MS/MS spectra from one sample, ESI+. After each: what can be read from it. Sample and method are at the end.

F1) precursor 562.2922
56.050:5[C3H6N+] 70.066:53[C4H8N+] 104.053:27[C4H10NS+] 130.087:5[C6H12NO2+] 175.108:4[C7H15N2O3+] 185.093:13[C8H13N2O3+] 203.103:7[C8H15N2O4+] 229.155:100[C11H21N2O3+] 316.133:4[C13H22N3O4S+] 360.196:9[C16H30N3O4S+]
-> Ion C24H44N5O8S+, likely [M+H]+ of C24H43N5O8S; structure open. (p = 0.96). Observed at 5.8 min.
Candidates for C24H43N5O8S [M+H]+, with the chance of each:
- CSCCC(NC(=O)C(NC(=O)C(N)C(C)O)C(C)O)C(=O)N1CCCC1C(=O)NC(CC(C)C)C(=O)O (in silico) 7%
- CCC(C)C(NC(=O)C1CCCN1C(=O)C(CCSC)NC(=O)C(NC(=O)C(N)C(C)O)C(C)O)C(=O)O (in silico) 5%
- none of these 88%

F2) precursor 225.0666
84.045:5 86.097:10 179.061:9[C12H7N2+ (loss of CH2O2)] 197.129:6 207.056:70[C13H7N2O+ (loss of H2O)] 225.067:100[C13H9N2O2+ (precursor)]
-> Best structure, with high confidence: phenazine-1-carboxylic acid, O=C(O)c1cccc2nc3ccccc3nc12 (C13H8N2O2, [M+H]+). Class: Diazanaphthalenes. (p = 0.96). Observed at 5.8 min.
Candidates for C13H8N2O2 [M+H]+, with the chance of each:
- phenazine-1-carboxylic acid, O=C(O)c1cccc2nc3ccccc3nc12 96%
- none of these 4%

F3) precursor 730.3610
70.066:100[C4H8N+] 84.082:14[C5H10N+] 129.103:19[C6H13N2O+] 147.113:15[C6H15N2O2+] 217.134:27[C13H17N2O+] 226.156:15[C11H20N3O2+] 244.166:55[C11H22N3O3+] 291.827:3 337.296:3 340.133:14 488.287:4 730.360:43[C35H52N7O8S+ (precursor)]
-> Ion C35H52N7O8S+, likely [M+H]+ of C35H51N7O8S; structure open. Class: Carboxylic acids and derivatives. (p = 0.95). Observed at 5.8 min.

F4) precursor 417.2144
70.066:52[C4H8N+] 72.082:7[C4H10N+] 86.097:5[C5H12N+] 104.053:3 110.072:8[C5H8N3+] 116.071:22[C5H10NO2+] 118.087:5[C5H12NO2+] 120.081:32[C8H10N+] 127.087:59[C6H11N2O+] 155.082:100[C7H11N2O2+] 183.149:3 259.135:3 263.140:7[C14H19N2O3+] 274.156:14[C15H20N3O2+] 286.177:4 302.151:37[C16H20N3O3+] 417.214:10[C21H29N4O5+ (precursor)]
-> Ion C21H29N4O5+, likely [M+H]+ of C21H28N4O5; structure open. Class: Polypeptides. (p = 0.99). Observed at 5.9 min.
Candidates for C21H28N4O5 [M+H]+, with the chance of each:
- NCC(=O)N1CCCC1C(=O)NC(Cc1ccccc1)C(=O)N1CCCC1C(=O)O (in silico) 21%
- none of these 79%

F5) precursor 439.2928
70.066:100[C4H8N+] 84.082:80[C5H10N+] 86.097:45[C5H12N+] 101.108:5[C5H13N2+] 116.071:23[C5H10NO2+] 120.081:9[C8H10N+] 129.103:31[C6H13N2O+] 147.113:11[C6H15N2O2+] 183.150:53[C10H19N2O+] 211.145:67[C11H19N2O2+] 217.134:7[C13H17N2O+] 229.155:24[C11H21N2O3+] 244.166:19[C11H22N3O3+] 245.170:5 324.229:25[C17H30N3O3+] 326.208:15[C16H28N3O4+] 430.725:7 439.292:21[C22H39N4O5+ (precursor)]
-> Ion C22H39N4O5+, likely [M+H]+ of C22H38N4O5; structure open. Class: Polypeptides. (p = 1.00). Observed at 5.9 min.

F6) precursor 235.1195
57.071:4[C4H9+] 70.066:11[C4H8N+] 74.061:1[C3H8NO+] 86.964:1 107.050:1[C7H7O+] 110.072:16[C5H8N3+] 119.020:1 120.081:3[C8H10N+] 129.102:1 132.959:1 161.030:2 162.103:5[C9H12N3+ (loss of C2H3NO2)] 166.061:4[C7H8N3O2+ (loss of C4H7N)] 179.107:6 207.114:1 207.124:4[C10H15N4O+ (loss of CO)] 217.195:1 235.120:100[C11H15N4O2+ (precursor)]
-> Cyclo(his-pro), O=C1C(Cc2cnc[nH]2)N=C(O)C2CCCN12 or a close isomer (C11H14N4O2, [M+H]+). Class: Carboxylic acids and derivatives. (p = 0.94). Observed at 6.0 min.
Candidates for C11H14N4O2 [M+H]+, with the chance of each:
- Cyclo(his-pro), O=C1C(Cc2cnc[nH]2)N=C(O)C2CCCN12 39%
- C=CCC1NC(=O)C(Cc2cnc[nH]2)NC1=O (in silico) 4%
- none of these 57%

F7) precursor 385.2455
70.066:74[C4H8N+] 86.097:24[C5H12N+] 127.087:42[C6H11N2O+] 155.082:57[C7H11N2O2+] 169.134:6[C9H17N2O+] 171.113:3 183.150:3 215.140:100[C10H19N2O3+] 240.171:9[C12H22N3O2+] 268.166:16[C13H22N3O3+] 272.161:17[C12H22N3O4+] 339.240:3 385.244:9[C18H33N4O5+ (precursor)]
-> Ion C18H33N4O5+, likely [M+H]+ of C18H32N4O5; structure open. Class: Polypeptides. (p = 0.96). Observed at 6.1 min.
Candidates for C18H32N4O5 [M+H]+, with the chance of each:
- CCC(C)C(N)C(=O)NCC(=O)N1CCCC1C(=O)NC(C(=O)O)C(C)C (in silico) 11%
- CC(C)CC(N)C(=O)NCC(=O)N1CCCC1C(=O)NC(C(=O)O)C(C)C (in silico) 11%
- none of these 78%

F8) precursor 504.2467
70.066:41[C4H8N+] 130.051:4[C5H8NO3+] 136.076:3 147.077:25[C5H11N2O3+] 227.103:5[C10H15N2O4+] 233.129:11[C13H17N2O2+] 244.130:100[C10H18N3O4+] 261.124:4[C14H17N2O3+] 407.194:3 504.247:4[C24H34N5O7+ (precursor)]
-> Ion C24H34N5O7+, likely [M+H]+ of C24H33N5O7; structure open. Class: Polypeptides. (p = 1.00). Observed at 6.1 min.
Candidates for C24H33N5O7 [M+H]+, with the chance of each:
- NC(=O)CCC(NC(=O)C1CCCN1C(=O)C(Cc1ccc(O)cc1)NC(=O)C1CCCN1)C(=O)O (in silico) 23%
- none of these 77%

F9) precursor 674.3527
70.066:28[C4H8N+] 147.077:15[C5H11N2O3+] 227.103:3 233.129:14[C13H17N2O2+] 244.130:100[C10H18N3O4+] 261.124:9[C14H17N2O3+] 268.166:3 504.247:21[C24H34N5O7+]
-> Ion C32H48N7O9+, likely [M+H]+ of C32H47N7O9; structure open. Class: Carboxylic acids and derivatives. (p = 0.99). Observed at 6.1 min.
Candidates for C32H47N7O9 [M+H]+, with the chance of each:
- CC(N)C(=O)NC(C(=O)N1CCCC1C(=O)NC(Cc1ccc(O)cc1)C(=O)N1CCCC1C(=O)NC(CCC(N)=O)C(=O)O)C(C)C 53%
- none of these 47%

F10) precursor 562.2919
56.050:7[C3H6N+] 70.066:67[C4H8N+] 74.061:3 104.053:29[C4H10NS+] 130.087:5[C6H12NO2+] 141.066:3 175.108:6[C7H15N2O3+] 185.093:18[C8H13N2O3+] 203.103:7[C8H15N2O4+] 229.155:100[C11H21N2O3+] 316.132:3 360.196:7[C16H30N3O4S+]
-> Ion C24H44N5O8S+, likely [M+H]+ of C24H43N5O8S; structure open. (p = 0.96). Observed at 6.2 min.
Candidates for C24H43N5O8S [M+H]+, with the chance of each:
- CSCCC(NC(=O)C(NC(=O)C(N)C(C)O)C(C)O)C(=O)N1CCCC1C(=O)NC(CC(C)C)C(=O)O (in silico) 7%
- CCC(C)C(NC(=O)C1CCCN1C(=O)C(CCSC)NC(=O)C(NC(=O)C(N)C(C)O)C(C)O)C(=O)O (in silico) 5%
- none of these 88%

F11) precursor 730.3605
70.066:100[C4H8N+] 84.082:16[C5H10N+] 129.103:24[C6H13N2O+] 130.087:4 147.113:20[C6H15N2O2+] 167.082:3 217.134:31[C13H17N2O+] 226.156:19[C11H20N3O2+] 244.166:69[C11H22N3O3+] 245.130:4 340.133:11[C15H22N3O4S+] 488.288:4 730.361:37[C35H52N7O8S+ (precursor)]
-> Ion C35H52N7O8S+, likely [M+H]+ of C35H51N7O8S; structure open. Class: Carboxylic acids and derivatives. (p = 0.96). Observed at 6.2 min.

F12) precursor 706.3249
70.066:34[C4H8N+] 98.061:4[C5H8NO+] 101.072:6[C4H9N2O+] 126.056:7[C6H8NO2+] 195.114:5[C10H15N2O2+] 198.124:6[C9H16N3O2+] 206.101:6 216.099:7[C8H14N3O4+] 217.083:8[C8H13N2O5+] 226.119:18[C10H16N3O3+] 234.109:6[C8H16N3O5+] 251.123:11[C13H19N2OS+] 279.117:6[C14H19N2O2S+] 313.151:4 314.136:6[C13H20N3O6+] 323.173:6[C15H23N4O4+] 331.162:27[C13H23N4O6+] 428.215:100[C18H30N5O7+]
-> Ion C32H48N7O9S+, likely [M+H]+ of C32H47N7O9S; structure open. Class: Polypeptides. (p = 0.95). Observed at 6.2 min.
Candidates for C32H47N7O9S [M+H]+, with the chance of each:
- CSCCC(N)C(=O)NC(Cc1ccccc1)C(=O)N1CCCC1C(=O)N1CCCC1C(=O)NC(CCC(N)=O)C(=O)NC(CO)C(=O)O (in silico) 19%
- none of these 81%

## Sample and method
Organism or sample type: Pseudomonas frederiksbergensis
Mass spectrometer: Q Exactive
Preparation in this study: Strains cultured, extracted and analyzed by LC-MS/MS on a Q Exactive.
Strain: OS210
Title: Tiny Earth JGI strains Batch 1
